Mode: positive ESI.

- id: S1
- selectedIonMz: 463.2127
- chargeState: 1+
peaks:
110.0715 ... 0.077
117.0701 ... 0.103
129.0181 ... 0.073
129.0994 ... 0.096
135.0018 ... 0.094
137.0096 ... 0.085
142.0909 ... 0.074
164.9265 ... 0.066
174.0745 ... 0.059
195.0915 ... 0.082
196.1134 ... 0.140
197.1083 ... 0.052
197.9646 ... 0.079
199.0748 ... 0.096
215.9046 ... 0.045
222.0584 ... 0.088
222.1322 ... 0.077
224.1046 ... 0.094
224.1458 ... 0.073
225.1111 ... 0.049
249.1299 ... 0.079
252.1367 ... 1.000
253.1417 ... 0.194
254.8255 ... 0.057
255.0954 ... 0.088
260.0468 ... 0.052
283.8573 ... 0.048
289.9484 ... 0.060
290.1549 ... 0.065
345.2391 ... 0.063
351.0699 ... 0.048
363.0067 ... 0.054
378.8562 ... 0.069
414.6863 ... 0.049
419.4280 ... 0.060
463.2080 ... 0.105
Best structure, with high confidence: desmethyl loperamide, CNC(=O)C(CCN1CCC(O)(c2ccc(Cl)cc2)CC1)(c1ccccc1)c1ccccc1 (C28H31ClN2O2, [M+H]+). Eluted at 5.1 min.
Assigned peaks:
m/z 117.0701 C9H9+
m/z 195.0915 C13H11N2+
m/z 196.1134 C14H14N+
m/z 199.0748 C13H11O2+
m/z 252.1367 C17H18NO+
m/z 260.0468 C14H11ClNO2+
m/z 290.1549 C20H20NO+
Chance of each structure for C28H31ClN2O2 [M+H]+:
desmethyl loperamide, CNC(=O)C(CCN1CCC(O)(c2ccc(Cl)cc2)CC1)(c1ccccc1)c1ccccc1 100%
none of these 0%

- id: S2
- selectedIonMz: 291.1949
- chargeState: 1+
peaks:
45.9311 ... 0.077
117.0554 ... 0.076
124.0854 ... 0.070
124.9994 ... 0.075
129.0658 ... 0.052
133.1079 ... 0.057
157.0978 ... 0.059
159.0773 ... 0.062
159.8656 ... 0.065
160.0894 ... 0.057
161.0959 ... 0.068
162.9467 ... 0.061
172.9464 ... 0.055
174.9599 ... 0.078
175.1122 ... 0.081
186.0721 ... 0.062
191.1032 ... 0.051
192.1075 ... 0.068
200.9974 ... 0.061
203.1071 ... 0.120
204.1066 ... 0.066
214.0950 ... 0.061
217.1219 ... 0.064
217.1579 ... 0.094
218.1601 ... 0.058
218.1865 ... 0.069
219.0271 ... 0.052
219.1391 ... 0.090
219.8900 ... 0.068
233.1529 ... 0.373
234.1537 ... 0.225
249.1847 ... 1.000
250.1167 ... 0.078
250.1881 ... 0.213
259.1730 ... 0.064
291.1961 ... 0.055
The ion is C18H27O3+. Eluted at 6.6 min.
Assigned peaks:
m/z 117.0554 C5H9O3+
m/z 161.0959 C11H13O+
m/z 175.1122 C12H15O+
m/z 203.1071 C13H15O2+ loss of C5H12O
m/z 217.1219 C14H17O2+ loss of C4H10O
m/z 217.1579 C15H21O+ loss of C3H6O2
m/z 219.1391 C14H19O2+ loss of C4H8O
m/z 233.1529 C15H21O2+ loss of C3H6O
m/z 249.1847 C16H25O2+ loss of C2H2O
m/z 291.1961 precursor

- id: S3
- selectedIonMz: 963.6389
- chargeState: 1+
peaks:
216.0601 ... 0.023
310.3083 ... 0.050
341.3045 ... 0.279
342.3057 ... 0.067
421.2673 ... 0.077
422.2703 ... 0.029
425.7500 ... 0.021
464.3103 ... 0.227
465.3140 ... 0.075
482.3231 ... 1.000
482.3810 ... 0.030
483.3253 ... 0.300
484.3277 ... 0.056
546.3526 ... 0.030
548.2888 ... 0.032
The ion is C46H97N2O14P2+. Eluted at 7.3 min.
Assigned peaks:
m/z 310.3083 C20H40NO+
m/z 341.3045 C21H41O3+

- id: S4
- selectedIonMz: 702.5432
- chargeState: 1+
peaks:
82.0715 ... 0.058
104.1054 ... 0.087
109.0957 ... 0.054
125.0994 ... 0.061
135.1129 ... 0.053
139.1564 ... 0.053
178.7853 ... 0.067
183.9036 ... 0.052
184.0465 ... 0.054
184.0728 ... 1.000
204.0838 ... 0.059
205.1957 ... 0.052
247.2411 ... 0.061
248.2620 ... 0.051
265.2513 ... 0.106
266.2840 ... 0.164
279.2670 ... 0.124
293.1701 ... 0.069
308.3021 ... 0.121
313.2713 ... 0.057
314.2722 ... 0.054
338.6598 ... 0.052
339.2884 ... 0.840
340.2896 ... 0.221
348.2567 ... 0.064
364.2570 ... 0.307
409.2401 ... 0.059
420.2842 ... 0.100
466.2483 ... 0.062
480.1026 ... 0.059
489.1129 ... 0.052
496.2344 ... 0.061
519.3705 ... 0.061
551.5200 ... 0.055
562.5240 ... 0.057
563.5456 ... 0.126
The ion is C39H77NO7P+. Eluted at 8.1 min.
Assigned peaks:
m/z 205.1957 C15H25+
m/z 247.2411 C18H31+
m/z 265.2513 C18H33O+
m/z 266.2840 C18H36N+
m/z 279.2670 C19H35O+
m/z 339.2884 C21H39O3+
m/z 420.2842 C21H43NO5P+

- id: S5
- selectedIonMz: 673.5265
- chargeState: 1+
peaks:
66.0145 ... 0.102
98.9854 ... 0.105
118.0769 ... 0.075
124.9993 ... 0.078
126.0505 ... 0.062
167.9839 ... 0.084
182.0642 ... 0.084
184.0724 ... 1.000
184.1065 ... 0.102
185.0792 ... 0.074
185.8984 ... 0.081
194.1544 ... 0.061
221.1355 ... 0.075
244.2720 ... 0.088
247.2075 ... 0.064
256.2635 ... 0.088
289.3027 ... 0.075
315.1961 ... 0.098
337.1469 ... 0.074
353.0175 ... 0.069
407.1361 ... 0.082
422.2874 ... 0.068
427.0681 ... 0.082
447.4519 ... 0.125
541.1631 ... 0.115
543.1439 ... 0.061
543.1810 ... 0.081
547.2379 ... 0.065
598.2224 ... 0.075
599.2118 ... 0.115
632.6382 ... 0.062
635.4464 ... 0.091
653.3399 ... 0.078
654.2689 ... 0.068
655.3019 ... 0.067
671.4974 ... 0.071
sphingomyelin; SM 32:2;O2; C37H73N2O6P; [M+H]+. Eluted at 9.2 min.
Assigned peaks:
m/z 124.9993 C2H6O4P+
m/z 194.1544 C12H20NO+
m/z 256.2635 C16H34NO+

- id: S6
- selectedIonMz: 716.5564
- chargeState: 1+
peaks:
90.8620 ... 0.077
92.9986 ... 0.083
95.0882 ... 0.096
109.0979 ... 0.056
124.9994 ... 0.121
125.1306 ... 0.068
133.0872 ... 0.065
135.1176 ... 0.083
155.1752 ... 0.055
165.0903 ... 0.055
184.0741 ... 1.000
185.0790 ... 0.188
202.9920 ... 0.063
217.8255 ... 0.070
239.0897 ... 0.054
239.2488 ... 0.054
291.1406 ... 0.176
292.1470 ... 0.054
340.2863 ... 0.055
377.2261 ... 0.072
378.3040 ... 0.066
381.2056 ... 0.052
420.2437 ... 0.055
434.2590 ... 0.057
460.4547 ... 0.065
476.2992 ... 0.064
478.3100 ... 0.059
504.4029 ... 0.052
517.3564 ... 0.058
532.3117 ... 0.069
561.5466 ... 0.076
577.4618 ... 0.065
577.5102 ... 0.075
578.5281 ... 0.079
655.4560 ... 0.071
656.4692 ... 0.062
[M+H]+ of PC O-32:2, C40H78NO7P (rule-based lipid annotation). Eluted at 9.5 min.
Assigned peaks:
m/z 124.9994 C2H6O4P+
m/z 135.1176 C10H15+
m/z 165.0903 C10H13O2+
m/z 340.2863 C20H38NO3+
m/z 577.4618 C32H66O6P+
m/z 578.5281 C33H73NO4P+

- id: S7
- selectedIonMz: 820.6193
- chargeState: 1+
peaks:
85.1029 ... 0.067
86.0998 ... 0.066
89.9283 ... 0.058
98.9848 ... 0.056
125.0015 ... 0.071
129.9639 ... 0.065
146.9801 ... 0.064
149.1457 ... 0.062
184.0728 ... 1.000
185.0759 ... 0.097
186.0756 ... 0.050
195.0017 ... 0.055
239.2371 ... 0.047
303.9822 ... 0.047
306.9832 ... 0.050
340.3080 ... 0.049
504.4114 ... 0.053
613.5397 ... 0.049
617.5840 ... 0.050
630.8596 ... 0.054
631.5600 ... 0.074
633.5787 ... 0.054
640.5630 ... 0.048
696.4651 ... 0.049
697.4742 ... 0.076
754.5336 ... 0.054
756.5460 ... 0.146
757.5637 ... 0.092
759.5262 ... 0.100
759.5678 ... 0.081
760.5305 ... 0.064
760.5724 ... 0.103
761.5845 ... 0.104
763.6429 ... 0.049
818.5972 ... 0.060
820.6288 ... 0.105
[M+H]+ of PC O-40:6, C48H86NO7P. Eluted at 9.5 min.
Assigned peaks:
m/z 98.9848 H4O4P+
m/z 239.2371 C16H31O+
m/z 617.5840 C41H77O3+
m/z 633.5787 C41H77O4+
m/z 756.5460 C46H77O6P+•
m/z 759.5678 C46H80O6P+ loss of C2H7NO
m/z 760.5724 C46H81O6P+•
m/z 761.5845 C46H82O6P+ loss of C2H5NO
m/z 820.6288 precursor

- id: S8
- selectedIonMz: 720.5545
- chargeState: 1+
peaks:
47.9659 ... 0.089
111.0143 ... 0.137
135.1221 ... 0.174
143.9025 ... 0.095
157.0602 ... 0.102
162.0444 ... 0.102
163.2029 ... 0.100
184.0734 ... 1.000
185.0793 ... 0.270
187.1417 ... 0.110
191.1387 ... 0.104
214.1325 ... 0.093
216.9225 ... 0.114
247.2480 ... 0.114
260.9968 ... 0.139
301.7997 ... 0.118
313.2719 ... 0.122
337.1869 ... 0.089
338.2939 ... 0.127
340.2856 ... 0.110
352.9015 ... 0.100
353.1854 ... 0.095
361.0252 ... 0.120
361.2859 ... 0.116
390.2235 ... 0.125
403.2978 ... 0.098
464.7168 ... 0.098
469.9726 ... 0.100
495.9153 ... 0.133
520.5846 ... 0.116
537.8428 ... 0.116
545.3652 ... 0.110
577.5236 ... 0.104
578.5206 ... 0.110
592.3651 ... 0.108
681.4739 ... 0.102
PC 31:0, C39H78NO8P, [M+H]+; phosphatidylcholine by its class-specific fragments. Eluted at 10.5 min.
Assigned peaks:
m/z 313.2719 C19H37O3+
m/z 340.2856 C20H38NO3+
m/z 353.1854 C19H30O4P+
m/z 361.2859 C20H42O3P+
m/z 403.2978 C22H44O4P+
m/z 520.5846 C36H74N+

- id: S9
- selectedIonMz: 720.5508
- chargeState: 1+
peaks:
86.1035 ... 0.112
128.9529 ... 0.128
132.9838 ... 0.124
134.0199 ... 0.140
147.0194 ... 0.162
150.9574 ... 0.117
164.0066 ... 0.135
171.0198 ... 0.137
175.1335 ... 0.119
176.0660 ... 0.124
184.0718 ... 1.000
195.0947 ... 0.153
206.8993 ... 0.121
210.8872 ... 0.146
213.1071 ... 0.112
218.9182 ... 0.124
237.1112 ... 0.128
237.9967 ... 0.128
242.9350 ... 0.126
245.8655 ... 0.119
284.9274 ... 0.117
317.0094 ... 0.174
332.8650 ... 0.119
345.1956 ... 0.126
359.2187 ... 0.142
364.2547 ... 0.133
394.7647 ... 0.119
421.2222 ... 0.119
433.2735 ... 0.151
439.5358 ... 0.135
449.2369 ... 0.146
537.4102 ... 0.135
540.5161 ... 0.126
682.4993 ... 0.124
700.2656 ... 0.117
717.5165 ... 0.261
PC 31:0, C39H78NO8P, [M+H]+; phosphatidylcholine by its class-specific fragments. Eluted at 11.3 min.
Assigned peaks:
m/z 147.0194 C5H8O3P+
m/z 171.0198 C7H8O3P+
m/z 175.1335 C9H19O3+
m/z 237.1112 C13H17O4+
m/z 359.2187 C15H36O7P+
m/z 433.2735 C22H42O6P+
m/z 540.5161 C37H66NO+

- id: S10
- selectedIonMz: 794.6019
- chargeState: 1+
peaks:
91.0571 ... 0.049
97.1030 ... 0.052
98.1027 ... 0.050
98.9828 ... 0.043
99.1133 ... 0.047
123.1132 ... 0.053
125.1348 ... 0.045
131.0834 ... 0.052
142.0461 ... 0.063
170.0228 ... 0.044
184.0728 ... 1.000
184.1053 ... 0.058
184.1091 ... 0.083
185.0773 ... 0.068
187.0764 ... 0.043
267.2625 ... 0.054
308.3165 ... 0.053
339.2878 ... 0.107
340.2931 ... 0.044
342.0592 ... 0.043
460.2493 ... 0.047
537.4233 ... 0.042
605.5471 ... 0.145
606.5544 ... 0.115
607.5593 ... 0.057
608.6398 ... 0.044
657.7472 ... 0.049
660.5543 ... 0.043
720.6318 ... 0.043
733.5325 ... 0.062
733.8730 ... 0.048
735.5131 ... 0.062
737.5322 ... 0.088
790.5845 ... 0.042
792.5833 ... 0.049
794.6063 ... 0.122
[M+H]+ of PC O-38:5, C46H84NO7P (rule-based lipid annotation). Eluted at 13.3 min.
Assigned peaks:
m/z 184.1091 C6H19NO3P+
m/z 187.0764 C12H11O2+
m/z 339.2878 C21H39O3+
m/z 605.5471 C39H73O4+
m/z 606.5544 C35H77NO4P+
m/z 794.6063 precursor

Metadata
Source: Homo sapiens
Mass spectrometer: maXis
Run details: material: sputum; method: C18 reversed-phase, positive ESI, maXis qTOF
Project: Cross Sectional CF Sputum Samples
